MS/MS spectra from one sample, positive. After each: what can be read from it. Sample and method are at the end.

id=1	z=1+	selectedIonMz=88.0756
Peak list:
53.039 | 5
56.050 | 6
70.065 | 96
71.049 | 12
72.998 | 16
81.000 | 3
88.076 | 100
Likely formula C4H9NO ([M+H]+, ion C4H10NO+). RT = 12.9 min.
Candidates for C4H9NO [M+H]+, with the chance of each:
3-iminobutan-2-ol, CC(=N)C(C)O (0.10)
4-iminobutan-2-ol, CC(O)CC=N (0.08)
4-iminobutan-1-ol, N=CCCCO (0.05)
something else (0.77)
Annotated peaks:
53.039 C4H5+ (H2O + NH3 lost)
56.050 C3H6N+ (CH4O lost)
70.065 C4H8N+ (H2O lost)
71.049 C4H7O+ (NH3 lost)
88.076 C4H10NO+ precursor

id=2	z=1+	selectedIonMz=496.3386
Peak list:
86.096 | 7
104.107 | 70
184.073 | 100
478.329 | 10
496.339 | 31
LPC 16:0, C24H50NO7P, [M+H]+; lysophosphatidylcholine by its class-specific fragments. RT = 12.9 min.
Annotated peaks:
86.096 C5H12N+
104.107 C5H14NO+
184.073 C5H15NO4P+
478.329 C24H49NO6P+ (H2O lost)
496.339 C24H51NO7P+ precursor

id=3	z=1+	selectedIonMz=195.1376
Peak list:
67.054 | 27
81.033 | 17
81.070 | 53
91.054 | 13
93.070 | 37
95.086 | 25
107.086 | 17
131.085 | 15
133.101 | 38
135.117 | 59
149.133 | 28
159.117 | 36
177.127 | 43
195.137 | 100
The ion is C12H19O2+. RT = 13.1 min.
Annotated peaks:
67.054 C5H7+
81.033 C5H5O+
81.070 C6H9+
91.054 C7H7+
93.070 C7H9+
95.086 C7H11+
107.086 C8H11+ (C4H8O2 lost)
131.085 C10H11+ (C2H8O2 lost)
133.101 C10H13+ (C2H6O2 lost)
135.117 C10H15+ (C2H4O2 lost)
149.133 C11H17+ (CH2O2 lost)
159.117 C12H15+ (2 H2O lost)
177.127 C12H17O+ (H2O lost)
195.137 C12H19O2+ precursor

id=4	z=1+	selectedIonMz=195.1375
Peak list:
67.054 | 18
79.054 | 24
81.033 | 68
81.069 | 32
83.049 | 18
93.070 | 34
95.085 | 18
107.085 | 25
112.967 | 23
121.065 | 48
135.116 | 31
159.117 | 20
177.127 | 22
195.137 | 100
The ion is C12H19O2+. RT = 13.3 min.
Annotated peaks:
67.054 C5H7+
79.054 C6H7+
81.033 C5H5O+
81.069 C6H9+
83.049 C5H7O+
93.070 C7H9+
95.085 C7H11+
107.085 C8H11+ (C4H8O2 lost)
121.065 C8H9O+ (C4H10O lost)
135.116 C10H15+ (C2H4O2 lost)
159.117 C12H15+ (2 H2O lost)
177.127 C12H17O+ (H2O lost)
195.137 C12H19O2+ precursor

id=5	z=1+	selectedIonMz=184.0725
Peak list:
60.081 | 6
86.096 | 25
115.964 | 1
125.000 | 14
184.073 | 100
The ion is C5H15NO4P+. May be an in-source fragment. RT = 13.6 min.
Annotated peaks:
60.081 C3H10N+
86.096 C5H12N+ (H3PO4 lost)
125.000 C2H6O4P+ (C3H9N lost)
184.073 C5H15NO4P+ precursor

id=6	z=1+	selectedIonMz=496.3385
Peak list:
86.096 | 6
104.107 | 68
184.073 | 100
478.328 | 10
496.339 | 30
Lipid: LPC 16:0 (C24H50NO7P, [M+H]+). RT = 13.3 min.
Annotated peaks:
86.096 C5H12N+
104.107 C5H14NO+
184.073 C5H15NO4P+
478.328 C24H49NO6P+ (H2O lost)
496.339 C24H51NO7P+ precursor

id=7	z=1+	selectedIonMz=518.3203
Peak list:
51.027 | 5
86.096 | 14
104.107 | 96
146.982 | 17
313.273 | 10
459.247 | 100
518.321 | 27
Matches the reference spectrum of LPC 16:0: C24H50NO7P, ion [M+Na]+. Compound class: lysophosphatidylcholine. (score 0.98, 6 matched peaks). RT = 13.2 min.
Annotated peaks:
86.096 C5H12N+
104.107 C5H14NO+
146.982 C2H5NaO4P+
313.273 C19H37O3+
459.247 C21H41NaO7P+ (C3H9N lost)
518.321 C24H50NNaO7P+ precursor

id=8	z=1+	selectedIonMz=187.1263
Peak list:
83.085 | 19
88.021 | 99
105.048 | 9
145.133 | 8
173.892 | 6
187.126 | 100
Likely formula C9H18N2S ([M+H]+, ion C9H19N2S+). RT = 13.0 min.
Candidates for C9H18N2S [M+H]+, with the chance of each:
CSCC(N)=NC1CCCCC1 (in silico) (0.09)
3-cyclohexyl-1,1-dimethylthiourea, CN(C)C(=S)NC1CCCCC1 (0.08)
something else (0.83)
Annotated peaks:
83.085 C6H11+
88.021 C3H6NS+ (C6H13N lost)
105.048 C3H9N2S+ (C6H10 lost)
187.126 C9H19N2S+ precursor

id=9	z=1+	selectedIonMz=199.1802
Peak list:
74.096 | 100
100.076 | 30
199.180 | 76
Likely formula C11H22N2O ([M+H]+, ion C11H23N2O+). Class: Organic carbonic acids and derivatives. RT = 13.5 min.
Candidates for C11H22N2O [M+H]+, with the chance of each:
3-cyclohexyl-1,1-diethylurea, CCN(CC)C(=O)NC1CCCCC1 (0.20)
something else (0.80)
Annotated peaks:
74.096 C4H12N+
100.076 C5H10NO+ (C6H13N lost)
199.180 C11H23N2O+ precursor

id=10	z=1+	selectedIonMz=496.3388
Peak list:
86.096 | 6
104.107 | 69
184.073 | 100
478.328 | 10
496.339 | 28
[M+H]+ of LPC 16:0, C24H50NO7P (rule-based lipid annotation). RT = 13.5 min.
Annotated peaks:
86.096 C5H12N+
104.107 C5H14NO+
184.073 C5H15NO4P+
478.328 C24H49NO6P+ (H2O lost)
496.339 C24H51NO7P+ precursor

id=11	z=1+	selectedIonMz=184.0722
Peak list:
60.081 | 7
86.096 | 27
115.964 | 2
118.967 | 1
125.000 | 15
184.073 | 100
The ion is C5H15NO4P+. May be an in-source fragment. RT = 13.3 min.
Annotated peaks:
60.081 C3H10N+
86.096 C5H12N+ (H3PO4 lost)
125.000 C2H6O4P+ (C3H9N lost)
184.073 C5H15NO4P+ precursor

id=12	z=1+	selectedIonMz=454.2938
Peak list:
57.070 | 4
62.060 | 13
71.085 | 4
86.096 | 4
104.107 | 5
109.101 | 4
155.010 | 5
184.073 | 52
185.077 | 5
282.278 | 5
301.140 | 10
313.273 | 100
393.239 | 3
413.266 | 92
The ion is C21H45NO7P+. Class: Glycerophospholipids. RT = 13.6 min.
Annotated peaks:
57.070 C4H9+
62.060 C2H8NO+
71.085 C5H11+
86.096 C5H12N+
104.107 C5H14NO+
155.010 C3H8O5P+
184.073 C5H15NO4P+
282.278 C18H36NO+
301.140 C11H26O7P+
313.273 C19H37O3+
413.266 C19H42O7P+ (C2H3N lost)

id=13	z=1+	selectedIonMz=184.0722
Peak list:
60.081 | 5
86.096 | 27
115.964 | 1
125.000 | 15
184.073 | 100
The ion is C5H15NO4P+. May be an in-source fragment. RT = 13.4 min.
Annotated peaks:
60.081 C3H10N+
86.096 C5H12N+ (H3PO4 lost)
125.000 C2H6O4P+ (C3H9N lost)
184.073 C5H15NO4P+ precursor

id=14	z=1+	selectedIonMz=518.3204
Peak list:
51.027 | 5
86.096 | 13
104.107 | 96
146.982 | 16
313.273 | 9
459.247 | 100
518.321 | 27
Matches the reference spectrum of LPC 16:0: C24H50NO7P, ion [M+Na]+. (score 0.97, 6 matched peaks). RT = 13.4 min.
Annotated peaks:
86.096 C5H12N+
104.107 C5H14NO+
146.982 C2H5NaO4P+
313.273 C19H37O3+
459.247 C21H41NaO7P+ (C3H9N lost)
518.321 C24H50NNaO7P+ precursor

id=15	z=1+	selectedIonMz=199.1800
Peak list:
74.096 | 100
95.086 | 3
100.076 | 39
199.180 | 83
Likely formula C11H22N2O ([M+H]+, ion C11H23N2O+). Class: Organic carbonic acids and derivatives. RT = 13.2 min.
Candidates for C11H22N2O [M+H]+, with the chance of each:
3-cyclohexyl-1,1-diethylurea, CCN(CC)C(=O)NC1CCCCC1 (0.47)
something else (0.53)
Annotated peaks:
74.096 C4H12N+
100.076 C5H10NO+ (C6H13N lost)
199.180 C11H23N2O+ precursor

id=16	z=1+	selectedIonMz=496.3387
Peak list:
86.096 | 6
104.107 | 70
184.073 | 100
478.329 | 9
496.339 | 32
Lipid: LPC 16:0 (C24H50NO7P, [M+H]+). Branching and the place of the chain on the backbone are not determined. RT = 13.0 min.
Annotated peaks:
86.096 C5H12N+
104.107 C5H14NO+
184.073 C5H15NO4P+
478.329 C24H49NO6P+ (H2O lost)
496.339 C24H51NO7P+ precursor

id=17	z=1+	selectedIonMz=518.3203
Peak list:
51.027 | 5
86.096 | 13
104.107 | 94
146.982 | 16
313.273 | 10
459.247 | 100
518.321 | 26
C24H50NO7P, seen as [M+Na]+: LPC 16:0. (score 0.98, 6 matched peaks). RT = 13.3 min.
Annotated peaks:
86.096 C5H12N+
104.107 C5H14NO+
146.982 C2H5NaO4P+
313.273 C19H37O3+
459.247 C21H41NaO7P+ (C3H9N lost)
518.321 C24H50NNaO7P+ precursor

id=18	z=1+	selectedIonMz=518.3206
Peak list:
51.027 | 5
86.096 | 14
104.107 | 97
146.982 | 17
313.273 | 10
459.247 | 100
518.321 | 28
[M+Na]+ of LPC 16:0, C24H50NO7P; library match, given at the level the spectrum supports. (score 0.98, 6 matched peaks). RT = 13.0 min.
Annotated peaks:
86.096 C5H12N+
104.107 C5H14NO+
146.982 C2H5NaO4P+
313.273 C19H37O3+
459.247 C21H41NaO7P+ (C3H9N lost)
518.321 C24H50NNaO7P+ precursor

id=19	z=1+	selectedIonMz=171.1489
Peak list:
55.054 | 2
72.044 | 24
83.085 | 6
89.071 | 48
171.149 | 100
Likely formula C9H18N2O ([M+H]+, ion C9H19N2O+). RT = 13.0 min.
Candidates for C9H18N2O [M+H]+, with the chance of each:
3-Cyclohexyl-1,1-dimethylurea, CN(C)C(=O)NC1CCCCC1 (0.28)
something else (0.72)
Annotated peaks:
55.054 C4H7+
72.044 C3H6NO+ (C6H13N lost)
83.085 C6H11+ (C3H8N2O lost)
89.071 C3H9N2O+ (C6H10 lost)
171.149 C9H19N2O+ precursor

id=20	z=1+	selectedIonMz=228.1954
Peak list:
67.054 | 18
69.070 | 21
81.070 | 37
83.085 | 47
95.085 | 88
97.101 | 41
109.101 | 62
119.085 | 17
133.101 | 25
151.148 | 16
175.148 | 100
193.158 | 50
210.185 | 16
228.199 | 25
The ion is C13H26NO2+. Class: Fatty Acyls. RT = 13.6 min.
Annotated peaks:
67.054 C5H7+
69.070 C5H9+
81.070 C6H9+
83.085 C6H11+
95.085 C7H11+
97.101 C7H13+
109.101 C8H13+
119.085 C9H11+
133.101 C10H13+ (C3H13NO2 lost)
151.148 C11H19+ (C2H7NO2 lost)
175.148 C13H19+ (2 H2O + NH3 lost)
193.158 C13H21O+ (H2O + NH3 lost)
210.185 C13H24NO+ (H2O lost)

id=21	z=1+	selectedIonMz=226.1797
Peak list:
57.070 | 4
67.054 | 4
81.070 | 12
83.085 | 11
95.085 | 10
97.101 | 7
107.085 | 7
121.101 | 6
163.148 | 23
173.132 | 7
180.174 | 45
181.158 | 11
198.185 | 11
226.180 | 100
The ion is C13H24NO2+. RT = 13.0 min.
Annotated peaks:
57.070 C4H9+
67.054 C5H7+
81.070 C6H9+
83.085 C6H11+
95.085 C7H11+
97.101 C7H13+
107.085 C8H11+
121.101 C9H13+
163.148 C12H19+ (CH5NO2 lost)
173.132 C13H17+ (2 H2O + NH3 lost)
180.174 C12H22N+ (CH2O2 lost)
181.158 C12H21O+ (CH3NO lost)
198.185 C12H24NO+ (CO lost)
226.180 C13H24NO2+ precursor

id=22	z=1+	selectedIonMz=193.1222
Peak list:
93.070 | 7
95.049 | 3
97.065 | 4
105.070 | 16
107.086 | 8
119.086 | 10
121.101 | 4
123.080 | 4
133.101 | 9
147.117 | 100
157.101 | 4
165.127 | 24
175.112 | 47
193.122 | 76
The ion is C12H17O2+. RT = 13.0 min.
Annotated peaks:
93.070 C7H9+
97.065 C6H9O+ (C6H8O lost)
105.070 C8H9+ (C4H8O2 lost)
107.086 C8H11+ (C4H6O2 lost)
119.086 C9H11+ (C3H6O2 lost)
133.101 C10H13+ (C2H4O2 lost)
147.117 C11H15+ (CH2O2 lost)
165.127 C11H17O+ (CO lost)
175.112 C12H15O+ (H2O lost)
193.122 C12H17O2+ precursor

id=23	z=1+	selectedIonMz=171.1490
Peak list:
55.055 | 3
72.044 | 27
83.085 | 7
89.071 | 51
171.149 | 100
Likely formula C9H18N2O ([M+H]+, ion C9H19N2O+). RT = 13.6 min.
Candidates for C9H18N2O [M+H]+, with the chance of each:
3-Cyclohexyl-1,1-dimethylurea, CN(C)C(=O)NC1CCCCC1 (0.28)
something else (0.72)
Annotated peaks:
55.055 C4H7+
72.044 C3H6NO+ (C6H13N lost)
83.085 C6H11+ (C3H8N2O lost)
89.071 C3H9N2O+ (C6H10 lost)
171.149 C9H19N2O+ precursor

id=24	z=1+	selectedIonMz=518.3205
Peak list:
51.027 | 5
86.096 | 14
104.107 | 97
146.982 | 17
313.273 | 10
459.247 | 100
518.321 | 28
[M+Na]+ of LPC 16:0, C24H50NO7P; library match, given at the level the spectrum supports. The spectrum gives chain length, not branching or attachment site. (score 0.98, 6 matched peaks). RT = 13.1 min.
Annotated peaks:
86.096 C5H12N+
104.107 C5H14NO+
146.982 C2H5NaO4P+
313.273 C19H37O3+
459.247 C21H41NaO7P+ (C3H9N lost)
518.321 C24H50NNaO7P+ precursor

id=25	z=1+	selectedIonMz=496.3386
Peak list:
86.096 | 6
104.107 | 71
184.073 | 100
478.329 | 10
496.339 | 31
Fragments are those of a lysophosphatidylcholine. Mass fits LPC 16:0, C24H50NO7P, as [M+H]+. RT = 13.2 min.
Annotated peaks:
86.096 C5H12N+
104.107 C5H14NO+
184.073 C5H15NO4P+
478.329 C24H49NO6P+ (H2O lost)
496.339 C24H51NO7P+ precursor

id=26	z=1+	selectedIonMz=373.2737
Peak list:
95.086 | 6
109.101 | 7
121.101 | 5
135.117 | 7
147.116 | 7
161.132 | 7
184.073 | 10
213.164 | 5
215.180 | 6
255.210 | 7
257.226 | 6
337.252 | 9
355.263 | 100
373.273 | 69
The ion is C24H37O3+. Class: Steroids and steroid derivatives. RT = 13.5 min.
Annotated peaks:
95.086 C7H11+
109.101 C8H13+
121.101 C9H13+
135.117 C10H15+
147.116 C11H15+
161.132 C12H17+
213.164 C16H21+
215.180 C16H23+
255.210 C19H27+
257.226 C19H29+
337.252 C24H33O+ (2 H2O lost)
355.263 C24H35O2+ (H2O lost)
373.273 C24H37O3+ precursor

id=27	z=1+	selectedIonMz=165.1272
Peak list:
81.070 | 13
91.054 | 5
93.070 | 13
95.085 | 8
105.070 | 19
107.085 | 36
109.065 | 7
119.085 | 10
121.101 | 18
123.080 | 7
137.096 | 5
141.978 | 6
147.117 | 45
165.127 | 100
The ion is C11H17O+. Class: Organooxygen compounds. RT = 13.1 min.
Annotated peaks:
81.070 C6H9+ (C5H8O lost)
91.054 C7H7+ (C4H10O lost)
93.070 C7H9+ (C4H8O lost)
95.085 C7H11+ (C4H6O lost)
105.070 C8H9+ (C3H8O lost)
107.085 C8H11+ (C3H6O lost)
109.065 C7H9O+ (C4H8 lost)
119.085 C9H11+ (C2H6O lost)
121.101 C9H13+ (C2H4O lost)
123.080 C8H11O+ (C3H6 lost)
137.096 C9H13O+ (C2H4 lost)
147.117 C11H15+ (H2O lost)
165.127 C11H17O+ precursor

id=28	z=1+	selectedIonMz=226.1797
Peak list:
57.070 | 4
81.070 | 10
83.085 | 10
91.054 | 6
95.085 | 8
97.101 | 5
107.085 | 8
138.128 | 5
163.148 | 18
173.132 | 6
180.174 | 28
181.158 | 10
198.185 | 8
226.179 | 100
The ion is C13H24NO2+. RT = 13.2 min.
Annotated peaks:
57.070 C4H9+
81.070 C6H9+
83.085 C6H11+
91.054 C7H7+
95.085 C7H11+
97.101 C7H13+
107.085 C8H11+
138.128 C9H16N+ (C4H8O2 lost)
163.148 C12H19+ (CH5NO2 lost)
173.132 C13H17+ (2 H2O + NH3 lost)
180.174 C12H22N+ (CH2O2 lost)
181.158 C12H21O+ (CH3NO lost)
198.185 C12H24NO+ (CO lost)
226.179 C13H24NO2+ precursor

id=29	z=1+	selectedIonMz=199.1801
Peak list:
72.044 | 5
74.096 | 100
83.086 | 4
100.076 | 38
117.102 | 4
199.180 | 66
Likely formula C11H22N2O ([M+H]+, ion C11H23N2O+). Class: Organic carbonic acids and derivatives. RT = 13.1 min.
Candidates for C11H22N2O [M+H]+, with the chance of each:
3-cyclohexyl-1,1-diethylurea, CCN(CC)C(=O)NC1CCCCC1 (0.20)
something else (0.80)
Annotated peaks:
72.044 C3H6NO+
74.096 C4H12N+
100.076 C5H10NO+ (C6H13N lost)
199.180 C11H23N2O+ precursor

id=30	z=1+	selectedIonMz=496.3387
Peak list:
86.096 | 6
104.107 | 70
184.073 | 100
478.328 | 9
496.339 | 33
Lipid: LPC 16:0 (C24H50NO7P, [M+H]+). The spectrum gives chain length, not branching or attachment site. RT = 13.4 min.
Annotated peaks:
86.096 C5H12N+
104.107 C5H14NO+
184.073 C5H15NO4P+
478.328 C24H49NO6P+ (H2O lost)
496.339 C24H51NO7P+ precursor

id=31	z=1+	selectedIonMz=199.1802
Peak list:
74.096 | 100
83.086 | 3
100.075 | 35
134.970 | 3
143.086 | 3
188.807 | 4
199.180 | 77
Likely formula C11H22N2O ([M+H]+, ion C11H23N2O+). Class: Organic carbonic acids and derivatives. RT = 13.4 min.
Candidates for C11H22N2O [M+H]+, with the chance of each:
3-cyclohexyl-1,1-diethylurea, CCN(CC)C(=O)NC1CCCCC1 (0.20)
something else (0.80)
Annotated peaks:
74.096 C4H12N+
100.075 C5H10NO+ (C6H13N lost)
199.180 C11H23N2O+ precursor

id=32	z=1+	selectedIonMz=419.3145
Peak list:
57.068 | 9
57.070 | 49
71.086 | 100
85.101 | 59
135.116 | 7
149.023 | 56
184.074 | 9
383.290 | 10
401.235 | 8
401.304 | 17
The ion is C26H43O4+. RT = 13.0 min.
Annotated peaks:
57.070 C4H9+
71.086 C5H11+
85.101 C6H13+
135.116 C10H15+
149.023 C8H5O3+
401.304 C26H41O3+ (H2O lost)

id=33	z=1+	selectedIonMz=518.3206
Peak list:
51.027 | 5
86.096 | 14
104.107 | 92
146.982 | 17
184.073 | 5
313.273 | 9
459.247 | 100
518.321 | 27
[M+Na]+ of LPC 16:0, C24H50NO7P; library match, given at the level the spectrum supports. Branching and the place of the chain on the backbone are not determined. (lysophosphatidylcholine). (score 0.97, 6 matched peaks). RT = 13.5 min.
Annotated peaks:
86.096 C5H12N+
104.107 C5H14NO+
146.982 C2H5NaO4P+
313.273 C19H37O3+
459.247 C21H41NaO7P+ (C3H9N lost)
518.321 C24H50NNaO7P+ precursor

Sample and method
Source: Homo sapiens
Material: stool
Extract: lyophilized
Method: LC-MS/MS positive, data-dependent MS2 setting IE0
Treatment: omnivore diet
Project: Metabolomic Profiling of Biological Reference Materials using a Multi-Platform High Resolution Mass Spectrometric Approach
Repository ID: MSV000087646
